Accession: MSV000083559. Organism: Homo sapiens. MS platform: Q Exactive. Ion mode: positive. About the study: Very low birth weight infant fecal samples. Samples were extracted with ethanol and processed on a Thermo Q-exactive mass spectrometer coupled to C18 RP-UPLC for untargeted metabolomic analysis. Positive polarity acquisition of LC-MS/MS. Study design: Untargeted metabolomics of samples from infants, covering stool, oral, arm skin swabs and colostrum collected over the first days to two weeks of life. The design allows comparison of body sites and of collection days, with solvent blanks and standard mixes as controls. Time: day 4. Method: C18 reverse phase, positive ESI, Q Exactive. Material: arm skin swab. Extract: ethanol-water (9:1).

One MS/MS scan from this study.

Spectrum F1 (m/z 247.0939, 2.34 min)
57.034 (5, C3H5O+), 59.050 (4, C3H7O+), 67.055 (54, C5H7+), 71.049 (4, C4H7O+), 81.070 (9, C6H9+), 83.086 (8, C6H11+), 91.054 (5, C7H7+), 93.070 (5, C7H9+), 95.086 (8, C7H11+), 99.044 (6, C5H7O2+), 107.086 (4, C8H11+), 109.101 (100, C8H13+), 110.104 (9), 111.080 (5, C7H11O+), 119.086 (11, C9H11+), 121.101 (6), 122.105 (9), 124.087 (13), 136.120 (4), 137.096 (8, C9H13O+), 140.115 (5), 155.107 (21, C9H15O2+), 164.115 (7), 173.117 (41), 228.131 (6), 229.143 (41), 230.147 (6), 247.094 (46, C12H16NaO4+ precursor)
Which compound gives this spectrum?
Ion C12H16NaO4+, likely [M+Na]+ of C12H16O4; structure open. Estimated probability 0.95.
